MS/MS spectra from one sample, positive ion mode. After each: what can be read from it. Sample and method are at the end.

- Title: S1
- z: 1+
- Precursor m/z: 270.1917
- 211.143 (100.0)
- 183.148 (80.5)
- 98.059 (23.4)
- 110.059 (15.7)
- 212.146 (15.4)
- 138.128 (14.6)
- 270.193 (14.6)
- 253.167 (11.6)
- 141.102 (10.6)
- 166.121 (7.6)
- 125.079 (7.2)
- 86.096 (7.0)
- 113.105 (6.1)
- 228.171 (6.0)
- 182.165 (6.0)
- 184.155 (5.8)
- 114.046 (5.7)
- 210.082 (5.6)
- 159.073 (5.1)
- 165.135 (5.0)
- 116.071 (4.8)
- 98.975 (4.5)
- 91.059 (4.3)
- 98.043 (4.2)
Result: Fragments: 211.143 C11H19N2O2+, 183.148 C10H19N2O+, 141.102 C7H13N2O+, 110.059 C6H8NO+, 98.059 C5H8NO+, 86.096 C5H12N+. C12H24N5O2+; most likely C12H23N5O2 as [M+H]+. No structure assigned. Class: Carboxylic acids and derivatives. RT = 62 s.
Chance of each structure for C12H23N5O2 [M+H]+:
cyclo(L-Leu-Arg), CC(C)CC1NC(=O)C(CCCNC(=N)N)NC1=O, p=44%
CCC(C)C1NC(=O)C(CCCNC(=N)N)NC1=O (in silico), p=7%
other, p=49%

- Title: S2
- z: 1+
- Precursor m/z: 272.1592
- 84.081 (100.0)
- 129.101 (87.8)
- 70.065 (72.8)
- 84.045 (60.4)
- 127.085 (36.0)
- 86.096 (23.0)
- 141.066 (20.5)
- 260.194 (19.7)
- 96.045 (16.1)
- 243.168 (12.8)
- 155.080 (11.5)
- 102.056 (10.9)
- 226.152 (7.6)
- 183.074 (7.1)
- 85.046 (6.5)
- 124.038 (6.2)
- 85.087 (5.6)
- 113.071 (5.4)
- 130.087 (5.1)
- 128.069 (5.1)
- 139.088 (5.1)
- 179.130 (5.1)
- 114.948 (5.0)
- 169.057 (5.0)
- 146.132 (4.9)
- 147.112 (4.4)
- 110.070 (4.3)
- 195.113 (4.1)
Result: Main product ions: 129.101 C6H13N2O+, 127.085 C6H11N2O+, 86.096 C5H12N+, 84.081 C5H10N+, 84.045 C4H6NO+, 70.065 C4H8N+. Tentative composition C12H22N3O4+. RT = 118 s

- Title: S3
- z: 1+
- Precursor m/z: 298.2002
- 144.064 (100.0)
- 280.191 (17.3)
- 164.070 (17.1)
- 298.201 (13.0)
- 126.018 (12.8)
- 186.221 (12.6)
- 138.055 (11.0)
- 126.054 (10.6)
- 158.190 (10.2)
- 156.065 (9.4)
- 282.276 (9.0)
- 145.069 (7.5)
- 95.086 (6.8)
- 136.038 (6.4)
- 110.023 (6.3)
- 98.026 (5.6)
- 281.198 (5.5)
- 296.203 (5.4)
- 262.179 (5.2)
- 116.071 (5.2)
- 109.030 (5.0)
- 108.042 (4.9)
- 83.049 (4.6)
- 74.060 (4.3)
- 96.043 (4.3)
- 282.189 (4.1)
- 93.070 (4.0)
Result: Assigned ions: 280.191 C16H26NO3+, 144.064 C6H10NO3+, 126.018 C5H4NO3+. C16H28NO4+; most likely C16H27NO4 as [M+H]+. No structure assigned. RT = 375 s.
Chance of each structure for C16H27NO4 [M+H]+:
CCCCCCCCCC(O)=C1C(=O)NC(CCO)C1=O, p=26%
3-oxo-C12 homoserine lactone, CCCCCCCCCC(=O)CC(=O)NC1CCOC1=O, p=6%
other, p=68%

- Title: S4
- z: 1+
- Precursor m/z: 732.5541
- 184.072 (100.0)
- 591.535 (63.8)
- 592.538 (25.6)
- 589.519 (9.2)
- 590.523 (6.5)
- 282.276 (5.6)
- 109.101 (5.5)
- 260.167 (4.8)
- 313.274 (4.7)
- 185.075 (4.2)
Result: Fragment formulas: 591.535 C38H71O4+, 590.523 C34H73NO4P+, 589.519 C38H69O4+, 282.276 C18H36NO+, 184.072 C5H15NO4P+, 109.101 C8H13+. Composition C40H79NO8P+; not identified further. RT = 532 s

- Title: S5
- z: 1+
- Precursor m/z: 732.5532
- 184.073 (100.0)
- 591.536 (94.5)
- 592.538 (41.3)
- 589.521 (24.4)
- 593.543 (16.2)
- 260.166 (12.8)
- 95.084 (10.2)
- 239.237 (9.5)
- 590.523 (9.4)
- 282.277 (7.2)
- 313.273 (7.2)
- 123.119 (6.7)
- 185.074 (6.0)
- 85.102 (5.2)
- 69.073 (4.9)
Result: Assigned ions: 239.237 C16H31O+, 184.073 C5H15NO4P+, 95.084 C7H11+. Composition C40H79NO8P+; not identified further. Class: Glycerophospholipids. RT = 557 s

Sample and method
Sample origin: Pseudomonas aeruginosa
Mass spectrometer: impact
This injection: porcine gastric mucin % w/v: 1; setting: static 24-well plate, 37 C; time: 72 h; strain: PAO1; medium: Cordwell artificial sputum medium
Dataset: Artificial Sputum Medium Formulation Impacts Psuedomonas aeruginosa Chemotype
